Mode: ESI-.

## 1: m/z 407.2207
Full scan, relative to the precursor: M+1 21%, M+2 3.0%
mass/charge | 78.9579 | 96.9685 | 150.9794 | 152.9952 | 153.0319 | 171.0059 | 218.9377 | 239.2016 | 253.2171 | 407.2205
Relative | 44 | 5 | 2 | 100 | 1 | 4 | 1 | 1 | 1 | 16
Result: [M-H]- of LPA 16:1, C19H37O7P. (p = 0.96). tR 537 s. CE 40.
Fragment ions: m/z 78.9579 O3P-; m/z 96.9685 H2O4P-; m/z 152.9952 C3H6O5P-; m/z 407.2205 C19H36O7P- precursor

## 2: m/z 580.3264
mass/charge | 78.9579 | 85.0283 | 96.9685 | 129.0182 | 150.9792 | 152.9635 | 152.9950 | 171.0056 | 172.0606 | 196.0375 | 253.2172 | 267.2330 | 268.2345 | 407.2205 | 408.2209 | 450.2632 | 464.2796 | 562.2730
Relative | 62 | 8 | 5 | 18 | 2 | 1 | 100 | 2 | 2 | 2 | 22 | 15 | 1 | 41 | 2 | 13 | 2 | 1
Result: The ion is C27H51NO10P-. Another ion of the same compound would help confirm this. (p = 0.91). tR 537 s. CE 40.
Fragment ions: m/z 78.9579 O3P-; m/z 85.0283 C4H5O2-; m/z 96.9685 H2O4P-; m/z 129.0182 C5H5O4-; m/z 152.9950 C3H6O5P-; m/z 253.2172 C16H29O2-

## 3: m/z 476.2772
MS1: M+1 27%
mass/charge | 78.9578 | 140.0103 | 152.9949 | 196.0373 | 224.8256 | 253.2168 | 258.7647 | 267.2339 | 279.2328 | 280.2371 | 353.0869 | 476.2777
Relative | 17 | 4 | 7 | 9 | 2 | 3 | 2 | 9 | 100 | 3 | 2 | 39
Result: Fragments are those of a lysophosphatidylethanolamine. Mass fits LPE 18:2, C23H44NO7P, as [M-H]-. tR 541 s. CE 40.
Fragment ions: m/z 78.9578 O3P-; m/z 152.9949 C3H6O5P-; m/z 196.0373 C5H11NO5P-; m/z 279.2328 C18H31O2-; m/z 476.2777 C23H43NO7P- precursor

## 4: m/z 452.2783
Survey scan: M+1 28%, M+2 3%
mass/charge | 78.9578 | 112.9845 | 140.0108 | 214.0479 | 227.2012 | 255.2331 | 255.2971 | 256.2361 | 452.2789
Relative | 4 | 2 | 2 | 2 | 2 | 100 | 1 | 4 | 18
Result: [M-H]- of LPE 16:0, C21H44NO7P (rule-based lipid annotation). The spectrum gives chain length, not branching or attachment site. tR 546 s. CE 40.
Fragment ions: m/z 78.9578 O3P-; m/z 452.2789 C21H43NO7P- precursor

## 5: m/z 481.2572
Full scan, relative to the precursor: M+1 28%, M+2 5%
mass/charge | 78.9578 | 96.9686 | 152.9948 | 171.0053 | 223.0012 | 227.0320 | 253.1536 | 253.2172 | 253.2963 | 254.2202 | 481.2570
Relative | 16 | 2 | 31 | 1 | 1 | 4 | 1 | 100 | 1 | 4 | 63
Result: Fragments are those of a lysophosphatidylglycerol. Mass fits LPG 16:1, C22H43O9P, as [M-H]-. tR 548 s. CE 40.
Fragment ions: m/z 78.9578 O3P-; m/z 152.9948 C3H6O5P-; m/z 253.2172 C16H29O2-; m/z 481.2570 C22H42O9P- precursor

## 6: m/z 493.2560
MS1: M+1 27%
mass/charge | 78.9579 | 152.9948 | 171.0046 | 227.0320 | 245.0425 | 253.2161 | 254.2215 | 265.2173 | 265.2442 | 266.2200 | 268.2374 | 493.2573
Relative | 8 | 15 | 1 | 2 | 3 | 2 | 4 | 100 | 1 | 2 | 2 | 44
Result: lysophosphatidylglycerol; LPG 17:2; C23H43O9P; [M-H]-. tR 550 s. CE 40.
Fragment ions: m/z 78.9579 O3P-; m/z 152.9948 C3H6O5P-; m/z 493.2573 C23H42O9P- precursor

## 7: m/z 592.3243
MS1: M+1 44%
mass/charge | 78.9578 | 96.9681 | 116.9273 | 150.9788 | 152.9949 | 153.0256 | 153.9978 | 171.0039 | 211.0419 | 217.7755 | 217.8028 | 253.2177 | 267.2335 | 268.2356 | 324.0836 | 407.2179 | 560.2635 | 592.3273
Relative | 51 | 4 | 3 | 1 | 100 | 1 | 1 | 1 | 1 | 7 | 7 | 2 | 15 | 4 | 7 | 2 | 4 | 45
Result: C28H51NO10P-; most likely C28H52NO10P as [M-H]-. No structure assigned. (p = 0.99). tR 550 s. CE 40.
Candidates for C28H52NO10P [M-H]-, with the chance of each: CCCCCCCC=CCCCCCCCC(=O)OCC(O)COP(=O)(O)OCC(NC(=O)CCCC)C(=O)O (45%); CCCCCCCC=CCCCCCCCC(=O)NC(COP(=O)(O)OCC(O)COC(=O)CCCC)C(=O)O (4%); something else (51%)
Fragment ions: m/z 78.9578 O3P-; m/z 96.9681 H2O4P-; m/z 152.9949 C3H6O5P-; m/z 324.0836 C11H19NO8P-; m/z 592.3273 C28H51NO10P- precursor

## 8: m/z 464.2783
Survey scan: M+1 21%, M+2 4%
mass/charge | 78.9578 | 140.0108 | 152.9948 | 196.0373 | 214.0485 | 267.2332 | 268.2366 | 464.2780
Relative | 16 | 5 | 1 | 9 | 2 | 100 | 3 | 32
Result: Level 3: LPE 17:1 | C22H44NO7P | [M-H]-. The chain is known only by its carbons and double bonds. tR 558 s. CE 40.
Fragment ions: m/z 78.9578 O3P-; m/z 140.0108 C2H7NO4P-; m/z 196.0373 C5H11NO5P-; m/z 464.2780 C22H43NO7P- precursor

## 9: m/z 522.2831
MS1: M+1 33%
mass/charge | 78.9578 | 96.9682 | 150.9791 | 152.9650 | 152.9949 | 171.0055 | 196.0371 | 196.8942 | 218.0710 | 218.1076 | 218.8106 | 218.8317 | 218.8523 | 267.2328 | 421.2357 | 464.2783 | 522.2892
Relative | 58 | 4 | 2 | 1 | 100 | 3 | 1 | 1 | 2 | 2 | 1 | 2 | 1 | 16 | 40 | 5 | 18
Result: [M-H]- of LPS 18:1, C24H46NO9P. (p = 0.97). tR 560 s. CE 40.
Fragment ions: m/z 78.9578 O3P-; m/z 96.9682 H2O4P-; m/z 152.9949 C3H6O5P-; m/z 267.2328 C17H31O2-

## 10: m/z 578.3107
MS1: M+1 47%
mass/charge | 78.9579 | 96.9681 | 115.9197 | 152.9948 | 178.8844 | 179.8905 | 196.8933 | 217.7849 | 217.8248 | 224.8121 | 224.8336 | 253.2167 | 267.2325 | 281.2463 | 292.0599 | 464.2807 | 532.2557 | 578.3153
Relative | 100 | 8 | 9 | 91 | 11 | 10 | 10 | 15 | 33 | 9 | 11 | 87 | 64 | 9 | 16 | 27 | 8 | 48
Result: C27H49NO10P-; most likely C27H50NO10P as [M-H]-. No structure assigned. Class: Glycerophospholipids. (p = 0.90). tR 561 s. CE 40.
Candidates for C27H50NO10P [M-H]-, with the chance of each: CCCCCCC=CCCCCCCCC(=O)OCC(O)COP(=O)(O)OCC(NC(=O)CCCC)C(=O)O (14%); CCCCCCC=CCCCCCCCC(=O)NC(COP(=O)(O)OCC(O)COC(=O)CCCC)C(=O)O (3%); something else (83%)
Fragment ions: m/z 78.9579 O3P-; m/z 96.9681 H2O4P-; m/z 152.9948 C3H6O5P-; m/z 253.2167 C16H29O2-; m/z 267.2325 C17H31O2-; m/z 281.2463 C18H33O2-

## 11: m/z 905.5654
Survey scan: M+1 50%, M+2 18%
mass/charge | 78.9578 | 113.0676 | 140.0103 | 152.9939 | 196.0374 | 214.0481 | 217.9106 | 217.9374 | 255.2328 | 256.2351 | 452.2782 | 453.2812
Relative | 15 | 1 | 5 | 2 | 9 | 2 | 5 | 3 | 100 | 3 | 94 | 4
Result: The ion is C42H87N2O14P2-. Class: Glycerophospholipids. (p = 0.95). tR 563 s. CE 40.
Fragment ions: m/z 78.9578 O3P-; m/z 140.0103 C2H7NO4P-; m/z 196.0374 C5H11NO5P-; m/z 255.2328 C16H31O2-; m/z 452.2782 C28H38NO4-

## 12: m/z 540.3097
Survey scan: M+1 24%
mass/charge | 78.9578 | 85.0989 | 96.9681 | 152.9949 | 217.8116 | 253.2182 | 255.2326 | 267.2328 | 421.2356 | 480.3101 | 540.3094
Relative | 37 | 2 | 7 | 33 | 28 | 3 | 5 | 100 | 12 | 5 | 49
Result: Ion C28H47NO7P-; neutral C28H48NO7P, RDBE 6; structure open. tR 570 s. CE 40.
Fragment ions: m/z 78.9578 O3P-; m/z 96.9681 H2O4P-; m/z 152.9949 C3H6O5P-; m/z 255.2326 C16H31O2-; m/z 267.2328 C17H31O2-; m/z 540.3094 C28H47NO7P- precursor

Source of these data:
Sample origin: Edwardsiella tarda
Instrument: Agilent 6470A
Medium: M9 minimal medium
Time: 5 h
Strain: ATCC 15947
Material: Bacterial cells
Treatment: exogenous L-arginine
This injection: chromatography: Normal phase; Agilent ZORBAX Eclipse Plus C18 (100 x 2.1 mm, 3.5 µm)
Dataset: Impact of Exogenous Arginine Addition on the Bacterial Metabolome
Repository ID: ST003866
